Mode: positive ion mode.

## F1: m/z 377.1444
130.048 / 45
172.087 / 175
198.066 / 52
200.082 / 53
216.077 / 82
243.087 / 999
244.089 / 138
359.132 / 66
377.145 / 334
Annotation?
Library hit: Riboflavin; C17H20N4O6; [M+H]+; Cc1cc2nc3c(=O)[nH]c(=O)nc-3n(CC(O)C(O)C(O)CO)c2cc1C. Compound class: Organoheterocyclic compounds / Pteridines and derivatives. tR 3.9 min.
Annotated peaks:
- 172.087 C10H10N3+
- 198.066 C11H8N3O+
- 200.082 C11H10N3O+
- 377.145 C17H21N4O6+ precursor

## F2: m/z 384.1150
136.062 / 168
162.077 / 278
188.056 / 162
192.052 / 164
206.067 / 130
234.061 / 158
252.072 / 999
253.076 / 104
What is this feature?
Putatively S-N6-succinyladenosine (C14H17N5O8, [M+H]+): O=C(O)CC(Nc1ncnc2c1ncn2C1OC(CO)C(O)C1O)C(=O)O. (Purine nucleosides). tR 3.2 min.
Annotated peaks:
- 136.062 C5H6N5+ protonated adenine
- 162.077 C7H8N5+
- 192.052 C7H6N5O2+
- 206.067 C8H8N5O2+
- 252.072 C9H10N5O4+ (*n1cnc2c(NC(CC(=O)O)C(=O)O)ncnc21)

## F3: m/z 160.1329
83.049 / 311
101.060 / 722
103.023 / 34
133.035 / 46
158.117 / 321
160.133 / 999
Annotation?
Ion formula C8H18NO2+; adduct and structure open. (p = 1.00). tR 0.7 min.
Annotated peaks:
- 83.049 C5H7O+ (loss of C3H11NO)
- 101.060 C5H9O2+ (loss of C3H9N)
- 160.133 C8H18NO2+ precursor

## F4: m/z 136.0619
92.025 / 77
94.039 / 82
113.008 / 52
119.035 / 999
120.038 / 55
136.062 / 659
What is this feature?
Ion formula C5H6N5+; adduct and structure open. (p = 1.00). tR 0.9 min.
Annotated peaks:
- 92.025 C4H2N3+ (loss of CH4N2)
- 94.039 C4H4N3+ (loss of CH2N2)
- 119.035 C5H3N4+ (loss of NH3)
- 136.062 C5H6N5+ precursor

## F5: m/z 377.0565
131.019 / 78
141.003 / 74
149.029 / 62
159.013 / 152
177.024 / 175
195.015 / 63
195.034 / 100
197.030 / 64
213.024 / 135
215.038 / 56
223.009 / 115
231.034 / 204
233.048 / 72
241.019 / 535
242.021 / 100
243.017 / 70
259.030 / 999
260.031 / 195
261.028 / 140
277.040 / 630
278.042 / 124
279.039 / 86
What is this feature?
Formula C18H11F3N2O2S ([M+H]+), rings plus double bonds: 13. No structure assigned. tR 1.0 min.
Annotated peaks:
- 177.024 C9H7NOS+•
- 213.024 C12H7NOS+•
- 261.028 C13H7F2N2S+

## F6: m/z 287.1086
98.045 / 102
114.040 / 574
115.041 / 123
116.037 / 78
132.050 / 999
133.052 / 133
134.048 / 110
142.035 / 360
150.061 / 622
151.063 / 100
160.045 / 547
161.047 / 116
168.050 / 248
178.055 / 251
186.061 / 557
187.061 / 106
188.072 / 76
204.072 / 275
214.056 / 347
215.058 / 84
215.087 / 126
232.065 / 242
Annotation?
Unknown. tR 1.1 min.

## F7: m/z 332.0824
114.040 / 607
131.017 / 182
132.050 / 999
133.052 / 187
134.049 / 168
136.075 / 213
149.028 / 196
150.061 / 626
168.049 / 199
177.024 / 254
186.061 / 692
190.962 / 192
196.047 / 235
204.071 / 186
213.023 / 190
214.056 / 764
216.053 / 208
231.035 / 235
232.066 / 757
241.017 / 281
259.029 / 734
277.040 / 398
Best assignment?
Unassigned. tR 1.1 min.

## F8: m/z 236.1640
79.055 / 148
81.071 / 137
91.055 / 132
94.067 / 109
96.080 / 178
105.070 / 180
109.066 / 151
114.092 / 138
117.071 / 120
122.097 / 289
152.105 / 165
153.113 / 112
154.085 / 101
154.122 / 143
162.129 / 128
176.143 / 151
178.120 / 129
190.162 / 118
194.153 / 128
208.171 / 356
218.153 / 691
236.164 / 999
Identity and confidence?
Ion formula C14H22NO2+; adduct and structure open. (p = 0.96). tR 3.9 min.
Annotated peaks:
- 79.055 C6H7+
- 91.055 C7H7+
- 96.080 C6H10N+
- 105.070 C8H9+
- 114.092 C6H12NO+
- 122.097 C8H12N+
- 154.122 C9H16NO+ (loss of C5H6O)
- 176.143 C12H18N+ (loss of C2H4O2)
- 194.153 C12H20NO+ (loss of C2H2O)
- 218.153 C14H20NO+ (loss of H2O)
- 236.164 C14H22NO2+ precursor

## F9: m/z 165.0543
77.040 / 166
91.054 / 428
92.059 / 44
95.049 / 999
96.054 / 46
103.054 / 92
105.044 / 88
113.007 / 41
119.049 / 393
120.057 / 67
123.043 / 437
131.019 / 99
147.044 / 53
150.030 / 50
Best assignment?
Ion formula C9H9O3+; adduct and structure open. (p = 1.00). tR 1.0 min.
Annotated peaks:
- 91.054 C7H7+ (loss of C2H2O3)
- 95.049 C6H7O+ (loss of C3H2O2)
- 103.054 C8H7+ (loss of CH2O3)
- 119.049 C8H7O+ (loss of CH2O2)
- 123.043 C7H7O2+ (loss of C2H2O)
- 147.044 C9H7O2+ (loss of H2O)

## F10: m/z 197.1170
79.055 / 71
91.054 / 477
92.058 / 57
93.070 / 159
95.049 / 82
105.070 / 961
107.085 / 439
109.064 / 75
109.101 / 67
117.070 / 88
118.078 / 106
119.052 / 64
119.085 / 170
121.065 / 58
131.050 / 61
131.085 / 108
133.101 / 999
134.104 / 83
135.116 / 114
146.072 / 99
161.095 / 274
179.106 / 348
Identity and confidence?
[M+H]+ of Loliolide (C11H16O3); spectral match. CC1(C)CC(O)CC2(C)OC(=O)C=C12. (Organoheterocyclic compounds / Benzofurans). tR 4.3 min.
Annotated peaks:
- 79.055 C6H7+
- 91.054 C7H7+
- 93.070 C7H9+
- 95.049 C6H7O+
- 105.070 C8H9+ (loss of C3H8O3)
- 107.085 C8H11+ (loss of C3H6O3)
- 109.064 C7H9O+ (loss of C4H8O2)
- 109.101 C8H13+ (loss of C3H4O3)
- 117.070 C9H9+ (loss of C2H8O3)
- 118.078 C9H10+•
- 119.085 C9H11+ (loss of C2H6O3)
- 121.065 C8H9O+ (loss of C3H8O2)
- 131.050 C9H7O+ (loss of C2H10O2)
- 131.085 C10H11+ (loss of CH6O3)
- 133.101 C10H13+ (loss of CH2O2 + H2O)
- 135.116 C10H15+ (loss of CH2O3)
- 161.095 C11H13O+ (loss of 2 H2O)
- 179.106 C11H15O2+ (loss of H2O)

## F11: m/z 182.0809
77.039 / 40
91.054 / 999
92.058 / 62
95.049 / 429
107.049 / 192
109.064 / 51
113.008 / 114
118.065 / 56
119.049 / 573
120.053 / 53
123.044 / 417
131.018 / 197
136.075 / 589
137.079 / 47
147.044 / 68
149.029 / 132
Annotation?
Neutral formula C9H11NO3 ([M+H]+); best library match Tyrosine, SMILES c1cc(O)ccc1CC(N)C(=O)O. No standard was run, so an isomer is possible. Belongs to Carboxylic acids and derivatives. tR 1.0 min.
Annotated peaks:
- 77.039 C6H5+ phenyl
- 91.054 C7H7+ benzyl/tropylium
- 95.049 C6H7O+ (*c1ccc(O)cc1)
- 107.049 C7H7O+ hydroxybenzyl
- 109.064 C7H9O+ (*Cc1ccc(O)cc1)
- 118.065 C8H8N+ (loss of CH2O2 + H2O)
- 119.049 C8H7O+ (loss of CH5NO2)
- 123.044 C7H7O2+ (loss of C2H5NO)
- 136.075 C8H10NO+ tyrosine immonium
- 147.044 C9H7O2+ (loss of H2O + NH3)

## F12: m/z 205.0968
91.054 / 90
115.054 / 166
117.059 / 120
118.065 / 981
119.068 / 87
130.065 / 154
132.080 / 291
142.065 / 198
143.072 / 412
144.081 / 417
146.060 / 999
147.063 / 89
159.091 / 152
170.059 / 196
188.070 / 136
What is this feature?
Level 2: Tryptophan | C11H12N2O2 | [M+H]+ | NC(Cc1c[nH]c2ccccc12)C(=O)O. Compound class: Organoheterocyclic compounds / Indoles and derivatives. tR 3.2 min.
Annotated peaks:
- 91.054 C7H7+
- 115.054 C9H7+ (loss of C2H6N2O2)
- 118.065 C8H8N+ (*c1c[nH]c2ccccc12)
- 130.065 C9H8N+ indolylmethyl (quinolinium)
- 132.080 C9H10N+ (*Cc1c[nH]c2ccccc12)
- 142.065 C10H8N+ (loss of CH5NO2)
- 143.072 C10H9N+•
- 144.081 C10H10N+ (loss of CH3NO2)
- 146.060 C9H8NO+ (loss of C2H5NO)
- 159.091 C10H11N2+ tryptophan immonium
- 170.059 C11H8NO+ (loss of H2O + NH3)
- 188.070 C11H10NO2+ (loss of NH3)

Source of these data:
Species: Macrocystis
Instrument: maXis
Study design: Untargeted LC-MS/MS profiling of extracts from different seaweed species collected in Hawaii. The design compares species; there are no interventions.
Preparation in this study: 50% methanol/water extracts of dried seaweed; LC-MS/MS on a Bruker maXis qTOF.
Material: seaweed thallus
Extract: 50% methanol/water
Data set: Macroalgae samples from Kona, HI
